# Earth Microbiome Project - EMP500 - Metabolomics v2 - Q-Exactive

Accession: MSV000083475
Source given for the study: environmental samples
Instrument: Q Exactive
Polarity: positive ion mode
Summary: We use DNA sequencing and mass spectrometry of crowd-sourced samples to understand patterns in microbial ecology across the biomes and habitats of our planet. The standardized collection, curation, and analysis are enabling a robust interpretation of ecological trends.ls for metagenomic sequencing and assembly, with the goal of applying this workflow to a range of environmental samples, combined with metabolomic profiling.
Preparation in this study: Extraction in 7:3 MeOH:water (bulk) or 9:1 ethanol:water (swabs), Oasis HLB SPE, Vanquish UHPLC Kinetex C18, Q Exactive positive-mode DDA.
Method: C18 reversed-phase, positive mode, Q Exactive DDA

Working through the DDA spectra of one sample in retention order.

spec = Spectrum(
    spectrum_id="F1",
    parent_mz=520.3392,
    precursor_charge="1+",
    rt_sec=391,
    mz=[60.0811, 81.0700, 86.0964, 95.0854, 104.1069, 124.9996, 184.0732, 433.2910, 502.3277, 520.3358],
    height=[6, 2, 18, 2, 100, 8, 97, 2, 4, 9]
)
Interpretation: [M+H]+ of LPC 18:2, C26H50NO7P (rule-based lipid annotation). The chain is known only by its carbons and double bonds.
Fragment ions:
  60.0811 C3H10N+
  86.0964 C5H12N+
  104.1069 C5H14NO+
  124.9996 C2H6O4P+
  184.0732 C5H15NO4P+
  502.3277 C26H49NO6P+ (loss of H2O)
  520.3358 C26H51NO7P+ precursor

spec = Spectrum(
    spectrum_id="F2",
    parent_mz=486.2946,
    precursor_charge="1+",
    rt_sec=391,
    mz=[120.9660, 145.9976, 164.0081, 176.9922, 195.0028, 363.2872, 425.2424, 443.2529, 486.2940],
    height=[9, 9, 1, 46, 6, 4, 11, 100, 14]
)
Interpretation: [M+Na]+ of LPE O-18:2, C23H46NO6P.
Fragment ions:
  145.9976 C2H6NNaO3P+
  176.9922 C3H7NaO5P+
  195.0028 C3H9NaO6P+
  363.2872 C21H40NaO3+ (loss of C2H6NO3P)
  425.2424 C21H39NaO5P+ (loss of C2H7NO)
  443.2529 C21H41NaO6P+ (loss of C2H5N)
  486.2940 C23H46NNaO6P+ precursor

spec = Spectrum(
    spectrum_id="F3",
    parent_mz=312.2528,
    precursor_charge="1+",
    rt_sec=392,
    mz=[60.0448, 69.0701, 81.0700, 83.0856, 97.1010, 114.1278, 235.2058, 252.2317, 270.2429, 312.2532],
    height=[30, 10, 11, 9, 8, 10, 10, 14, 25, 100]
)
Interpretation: Composition C18H34NO3+; not identified further.
Fragment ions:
  60.0448 C2H6NO+
  69.0701 C5H9+
  81.0700 C6H9+
  83.0856 C6H11+
  97.1010 C7H13+
  114.1278 C7H16N+ (loss of C11H18O3)
  235.2058 C16H27O+ (loss of C2H7NO2)
  252.2317 C16H30NO+ (loss of C2H4O2)
  270.2429 C16H32NO2+ (loss of C2H2O)
  312.2532 C18H34NO3+ precursor

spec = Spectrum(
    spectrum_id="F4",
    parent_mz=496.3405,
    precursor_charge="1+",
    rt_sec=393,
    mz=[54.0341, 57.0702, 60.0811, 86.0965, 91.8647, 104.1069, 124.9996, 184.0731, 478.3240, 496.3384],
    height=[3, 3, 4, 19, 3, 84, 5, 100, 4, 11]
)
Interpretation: Fragments are those of a lysophosphatidylcholine. Mass fits LPC 16:0, C24H50NO7P, as [M+H]+.
Fragment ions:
  60.0811 C3H10N+
  86.0965 C5H12N+
  104.1069 C5H14NO+
  124.9996 C2H6O4P+
  184.0731 C5H15NO4P+
  496.3384 C24H51NO7P+ precursor

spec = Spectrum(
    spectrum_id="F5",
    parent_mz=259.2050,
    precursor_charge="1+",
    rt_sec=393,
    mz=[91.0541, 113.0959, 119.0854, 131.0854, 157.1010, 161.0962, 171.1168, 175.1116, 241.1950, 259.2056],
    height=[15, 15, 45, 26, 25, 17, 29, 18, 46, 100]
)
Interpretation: Composition C18H27O+; not identified further.
Fragment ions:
  91.0541 C7H7+ (loss of C11H20O)
  113.0959 C7H13O+ (loss of C11H14)
  119.0854 C9H11+ (loss of C9H16O)
  131.0854 C10H11+ (loss of C8H16O)
  157.1010 C12H13+ (loss of C6H14O)
  161.0962 C11H13O+ (loss of C7H14)
  171.1168 C13H15+ (loss of C5H12O)
  175.1116 C12H15O+ (loss of C6H12)
  241.1950 C18H25+ (loss of H2O)
  259.2056 C18H27O+ precursor

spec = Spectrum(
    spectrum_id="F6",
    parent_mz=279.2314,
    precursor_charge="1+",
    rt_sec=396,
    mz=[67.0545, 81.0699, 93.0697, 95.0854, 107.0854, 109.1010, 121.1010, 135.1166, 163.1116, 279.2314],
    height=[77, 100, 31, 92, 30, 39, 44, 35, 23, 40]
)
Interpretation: Composition C18H31O2+; not identified further. Class: Fatty Acyls.
Fragment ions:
  67.0545 C5H7+
  81.0699 C6H9+ (loss of C12H22O2)
  93.0697 C7H9+ (loss of C11H22O2)
  95.0854 C7H11+ (loss of C11H20O2)
  107.0854 C8H11+ (loss of C10H20O2)
  109.1010 C8H13+ (loss of C10H18O2)
  121.1010 C9H13+ (loss of C9H18O2)
  135.1166 C10H15+ (loss of C8H16O2)
  163.1116 C11H15O+ (loss of C7H16O)
  279.2314 C18H31O2+ precursor

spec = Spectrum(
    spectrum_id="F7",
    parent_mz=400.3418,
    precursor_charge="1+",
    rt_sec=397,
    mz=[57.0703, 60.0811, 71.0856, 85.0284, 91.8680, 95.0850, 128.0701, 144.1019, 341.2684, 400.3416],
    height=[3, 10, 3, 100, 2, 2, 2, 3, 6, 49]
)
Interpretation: Composition C23H46NO4+; not identified further. Class: Fatty Acyls.
Fragment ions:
  60.0811 C3H10N+
  85.0284 C4H5O2+
  341.2684 C20H37O4+ (loss of C3H9N)
  400.3416 C23H46NO4+ precursor

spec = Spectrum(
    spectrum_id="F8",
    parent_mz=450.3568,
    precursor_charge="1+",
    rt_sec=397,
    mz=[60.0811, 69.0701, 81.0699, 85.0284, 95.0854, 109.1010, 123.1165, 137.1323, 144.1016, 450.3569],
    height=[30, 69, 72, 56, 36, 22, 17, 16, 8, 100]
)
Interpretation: Composition C27H48NO4+; not identified further.
Fragment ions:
  60.0811 C3H10N+
  69.0701 C5H9+
  81.0699 C6H9+
  85.0284 C4H5O2+
  95.0854 C7H11+
  109.1010 C8H13+
  123.1165 C9H15+
  137.1323 C10H17+
  144.1016 C7H14NO2+
  450.3569 C27H48NO4+ precursor

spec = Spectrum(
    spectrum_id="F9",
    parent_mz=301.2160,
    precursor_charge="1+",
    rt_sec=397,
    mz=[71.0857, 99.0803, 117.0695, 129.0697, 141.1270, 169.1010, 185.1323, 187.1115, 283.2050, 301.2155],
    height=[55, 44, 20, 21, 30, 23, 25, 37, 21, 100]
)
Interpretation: Composition C20H29O2+; not identified further.
Fragment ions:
  71.0857 C5H11+
  99.0803 C6H11O+
  117.0695 C9H9+ (loss of C11H20O2)
  129.0697 C10H9+ (loss of C10H20O2)
  141.1270 C9H17O+ (loss of C11H12O)
  169.1010 C13H13+ (loss of C7H16O2)
  185.1323 C14H17+ (loss of C6H12O2)
  187.1115 C13H15O+ (loss of C7H14O)
  283.2050 C20H27O+ (loss of H2O)
  301.2155 C20H29O2+ precursor

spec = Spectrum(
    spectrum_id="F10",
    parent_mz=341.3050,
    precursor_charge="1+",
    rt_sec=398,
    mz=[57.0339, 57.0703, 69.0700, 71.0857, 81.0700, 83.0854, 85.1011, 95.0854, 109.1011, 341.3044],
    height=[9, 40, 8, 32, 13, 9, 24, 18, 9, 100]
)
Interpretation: Composition C21H41O3+; not identified further. Class: Glycerolipids.
Fragment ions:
  57.0339 C3H5O+
  57.0703 C4H9+
  69.0700 C5H9+
  71.0857 C5H11+
  81.0700 C6H9+
  83.0854 C6H11+
  85.1011 C6H13+
  95.0854 C7H11+
  109.1011 C8H13+
  341.3044 C21H41O3+ precursor

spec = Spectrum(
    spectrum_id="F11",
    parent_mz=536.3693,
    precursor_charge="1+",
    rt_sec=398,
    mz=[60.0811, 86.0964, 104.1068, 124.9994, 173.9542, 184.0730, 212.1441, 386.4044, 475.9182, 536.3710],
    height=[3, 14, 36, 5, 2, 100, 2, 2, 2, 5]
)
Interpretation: Level 3: LPC 19:1 | C27H54NO7P | [M+H]+.
Fragment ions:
  86.0964 C5H12N+
  104.1068 C5H14NO+
  124.9994 C2H6O4P+
  184.0730 C5H15NO4P+
  536.3710 C27H55NO7P+ precursor

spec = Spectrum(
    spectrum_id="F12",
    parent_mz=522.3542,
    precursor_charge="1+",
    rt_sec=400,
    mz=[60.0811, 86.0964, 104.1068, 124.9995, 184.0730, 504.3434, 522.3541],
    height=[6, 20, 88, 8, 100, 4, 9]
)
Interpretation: Lipid: LPC 18:1 (C26H52NO7P, [M+H]+). The chain is known only by its carbons and double bonds.
Fragment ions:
  60.0811 C3H10N+
  86.0964 C5H12N+
  104.1068 C5H14NO+
  124.9995 C2H6O4P+
  184.0730 C5H15NO4P+
  504.3434 C26H51NO6P+ (loss of H2O)
  522.3541 C26H53NO7P+ precursor

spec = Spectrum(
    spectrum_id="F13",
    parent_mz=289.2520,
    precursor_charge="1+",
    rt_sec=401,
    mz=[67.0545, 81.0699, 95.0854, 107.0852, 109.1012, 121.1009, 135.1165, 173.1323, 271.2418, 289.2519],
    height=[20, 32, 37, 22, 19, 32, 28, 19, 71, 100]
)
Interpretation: Composition C20H33O+; not identified further. Class: Fatty Acyls.
Fragment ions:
  67.0545 C5H7+
  81.0699 C6H9+
  95.0854 C7H11+ (loss of C13H22O)
  107.0852 C8H11+ (loss of C12H22O)
  109.1012 C8H13+ (loss of C12H20O)
  121.1009 C9H13+ (loss of C11H20O)
  135.1165 C10H15+ (loss of C10H18O)
  173.1323 C13H17+ (loss of C7H16O)
  271.2418 C20H31+ (loss of H2O)
  289.2519 C20H33O+ precursor

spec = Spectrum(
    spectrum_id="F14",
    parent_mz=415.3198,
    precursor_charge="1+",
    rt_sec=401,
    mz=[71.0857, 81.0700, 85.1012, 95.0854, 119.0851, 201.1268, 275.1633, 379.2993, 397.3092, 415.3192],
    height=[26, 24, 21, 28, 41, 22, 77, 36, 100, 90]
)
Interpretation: Composition C27H43O3+; not identified further.
Fragment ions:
  71.0857 C5H11+
  81.0700 C6H9+
  85.1012 C6H13+
  95.0854 C7H11+
  119.0851 C9H11+
  201.1268 C14H17O+
  275.1633 C17H23O3+ (loss of C10H20)
  379.2993 C27H39O+ (loss of 2 H2O)
  397.3092 C27H41O2+ (loss of H2O)
  415.3192 C27H43O3+ precursor

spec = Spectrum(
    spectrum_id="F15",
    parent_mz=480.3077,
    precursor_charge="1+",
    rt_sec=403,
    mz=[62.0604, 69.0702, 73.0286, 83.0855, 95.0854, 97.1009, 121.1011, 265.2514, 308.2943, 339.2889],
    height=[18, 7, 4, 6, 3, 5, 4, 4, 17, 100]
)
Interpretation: LPE 18:1, C23H46NO7P, [M+H]+; lysophosphatidylethanolamine by its class-specific fragments.
Fragment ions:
  62.0604 C2H8NO+
  69.0702 C5H9+
  83.0855 C6H11+
  97.1009 C7H13+
  265.2514 C18H33O+
  308.2943 C20H38NO+ (loss of C3H9O6P)
  339.2889 C21H39O3+ (loss of C2H8NO4P)

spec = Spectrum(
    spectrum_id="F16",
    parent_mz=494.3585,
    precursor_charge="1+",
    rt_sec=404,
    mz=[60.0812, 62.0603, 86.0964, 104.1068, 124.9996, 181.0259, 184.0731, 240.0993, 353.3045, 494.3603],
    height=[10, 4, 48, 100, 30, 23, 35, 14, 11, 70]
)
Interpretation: [M+H]+ of LPC O-17:1, C25H52NO6P.
Fragment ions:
  60.0812 C3H10N+
  62.0603 C2H8NO+
  86.0964 C5H12N+
  104.1068 C5H14NO+
  124.9996 C2H6O4P+
  181.0259 C5H10O5P+
  184.0731 C5H15NO4P+
  240.0993 C8H19NO5P+
  353.3045 C22H41O3+ (loss of C3H12NO3P)
  494.3603 C25H53NO6P+ precursor

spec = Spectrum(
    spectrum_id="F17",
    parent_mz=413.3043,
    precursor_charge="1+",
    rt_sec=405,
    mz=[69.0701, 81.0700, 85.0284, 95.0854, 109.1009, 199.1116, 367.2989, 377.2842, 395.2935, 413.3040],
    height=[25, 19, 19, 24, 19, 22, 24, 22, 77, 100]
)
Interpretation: Composition C27H41O3+; not identified further.
Fragment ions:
  69.0701 C5H9+
  81.0700 C6H9+
  85.0284 C4H5O2+
  95.0854 C7H11+
  109.1009 C8H13+
  199.1116 C14H15O+
  367.2989 C26H39O+ (loss of CH2O2)
  377.2842 C27H37O+ (loss of 2 H2O)
  395.2935 C27H39O2+ (loss of H2O)
  413.3040 C27H41O3+ precursor

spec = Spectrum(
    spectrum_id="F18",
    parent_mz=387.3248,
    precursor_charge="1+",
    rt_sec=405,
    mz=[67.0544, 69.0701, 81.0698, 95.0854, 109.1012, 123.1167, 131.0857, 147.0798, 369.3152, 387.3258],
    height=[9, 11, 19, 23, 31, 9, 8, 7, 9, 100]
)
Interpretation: Composition C26H43O2+; not identified further.
Fragment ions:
  67.0544 C5H7+
  69.0701 C5H9+
  81.0698 C6H9+
  95.0854 C7H11+
  109.1012 C8H13+
  123.1167 C9H15+
  131.0857 C10H11+
  147.0798 C10H11O+
  369.3152 C26H41O+ (loss of H2O)
  387.3258 C26H43O2+ precursor

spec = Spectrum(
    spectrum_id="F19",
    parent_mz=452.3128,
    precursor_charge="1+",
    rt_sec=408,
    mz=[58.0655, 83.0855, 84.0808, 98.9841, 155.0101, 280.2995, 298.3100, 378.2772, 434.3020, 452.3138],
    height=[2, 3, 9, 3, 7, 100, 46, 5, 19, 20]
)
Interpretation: [M+H]+ of LPE O-17:1, C22H46NO6P.
Fragment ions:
  84.0808 C5H10N+
  155.0101 C3H8O5P+
  280.2995 C19H38N+ (loss of C3H9O6P)
  298.3100 C19H40NO+ (loss of C3H7O5P)
  378.2772 C19H41NO4P+ (loss of C3H6O2)
  434.3020 C22H45NO5P+ (loss of H2O)
  452.3138 C22H47NO6P+ precursor

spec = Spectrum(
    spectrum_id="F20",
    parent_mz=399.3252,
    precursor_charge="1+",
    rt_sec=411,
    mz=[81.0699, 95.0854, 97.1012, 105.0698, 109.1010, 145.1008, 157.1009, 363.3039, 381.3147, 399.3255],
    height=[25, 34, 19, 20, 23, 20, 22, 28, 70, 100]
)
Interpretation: Composition C27H43O2+; not identified further. Class: Steroids and steroid derivatives.
Fragment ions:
  81.0699 C6H9+
  95.0854 C7H11+
  97.1012 C7H13+
  105.0698 C8H9+
  109.1010 C8H13+
  145.1008 C11H13+
  157.1009 C12H13+
  363.3039 C27H39+ (loss of 2 H2O)
  381.3147 C27H41O+ (loss of H2O)
  399.3255 C27H43O2+ precursor
